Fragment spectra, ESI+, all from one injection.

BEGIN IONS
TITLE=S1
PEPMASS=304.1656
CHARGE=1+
177.102 2
189.102 23 C11H13N2O+
231.113 4 C13H15N2O2+ (loss of C3H7NO)
287.139 77 C16H19N2O3+ (loss of NH3)
304.165 100 precursor
END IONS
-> Composition C16H22N3O3+; not identified further. Retention 210 s.

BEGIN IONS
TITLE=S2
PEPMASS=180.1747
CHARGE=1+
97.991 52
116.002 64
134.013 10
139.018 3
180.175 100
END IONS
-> Not annotated. Retention 227 s.

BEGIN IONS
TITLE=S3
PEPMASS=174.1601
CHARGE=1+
97.101 4 C7H13+ (loss of CH7N3O)
114.128 49 C7H16N+ (loss of CH4N2O)
122.019 3
123.023 1
132.138 10 C7H18NO+ (loss of CH2N2)
139.123 1
148.977 1
150.014 3
151.018 4
156.150 18 C8H18N3+ (loss of H2O)
174.160 100 precursor
END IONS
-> Likely formula C8H19N3O ([M+H]+, ion C8H20N3O+). Retention 235 s.
Chance of each structure for C8H19N3O [M+H]+: 2-(6-hydroxyheptyl)guanidine, CC(O)CCCCCN=C(N)N, p=9% | 2-(3-hydroxyheptyl)guanidine, CCCCC(O)CCN=C(N)N, p=8% | none of these, p=83%

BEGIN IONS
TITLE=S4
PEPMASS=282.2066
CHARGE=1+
107.060 1
122.097 1 C8H12N+
182.118 3 C10H16NO2+
200.128 10 C10H18NO3+ (loss of C6H10)
204.174 1 C14H22N+ (loss of C2H6O3)
264.196 11 C16H26NO2+ (loss of H2O)
282.207 100 precursor
END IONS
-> Composition C16H28NO3+; not identified further. Retention 249 s.

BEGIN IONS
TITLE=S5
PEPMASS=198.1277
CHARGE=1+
91.054 100 C7H7+
106.065 4
181.101 7 C14H13+ (loss of NH3)
198.128 10 precursor
END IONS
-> Composition C14H16N+; not identified further. Retention 275 s.

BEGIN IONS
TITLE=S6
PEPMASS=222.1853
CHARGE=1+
82.065 6 C5H8N+
95.086 2
105.070 3
107.086 2
108.081 5 C7H10N+
119.049 3
119.086 4 C9H11+
131.086 3
133.101 3
145.101 7 C11H13+ (loss of C3H11NO)
160.113 3
162.128 4
163.075 3
175.148 4
180.138 6 C11H18NO+ (loss of C3H6)
181.101 8
204.175 100 C14H22N+ (loss of H2O)
222.185 96 precursor
END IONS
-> Likely formula C14H23NO ([M+H]+, ion C14H24NO+). Retention 277 s.

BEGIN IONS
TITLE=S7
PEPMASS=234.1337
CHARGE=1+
83.048 3
89.059 4
98.095 2
101.060 3
111.044 21 C6H7O2+
129.055 9 C6H9O3+
155.070 36 C8H11O3+ (loss of C2H9NO2)
173.081 46 C8H13O4+ (loss of C2H7NO)
199.096 6 C10H15O4+ (loss of H2O + NH3)
210.951 2
216.175 3
217.107 100 C10H17O5+ (loss of NH3)
END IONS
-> Composition C10H20NO5+; not identified further. Retention 279 s.

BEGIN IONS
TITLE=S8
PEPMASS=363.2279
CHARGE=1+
83.060 2
95.049 2
95.061 2
109.065 2
109.076 7 C6H9N2+
120.081 2
121.076 4 C7H9N2+
132.080 2
135.092 3
147.091 2
149.107 2
161.107 3 C10H13N2+
175.123 2
284.167 2
317.221 2
327.207 14 C20H27N2O2+ (loss of 2 H2O)
345.217 73 C20H29N2O3+ (loss of H2O)
363.228 100 precursor
END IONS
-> Likely formula C20H30N2O4 ([M+H]+, ion C20H31N2O4+). Retention 288 s.

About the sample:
Source given for the study: environmental samples
Instrument: Q Exactive
Extract: solid phase extraction (PPL), methanol
Material: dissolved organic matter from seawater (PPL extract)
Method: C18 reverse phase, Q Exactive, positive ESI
Setting: oxycline
Data set: Lab ETNP 2017 and 2018
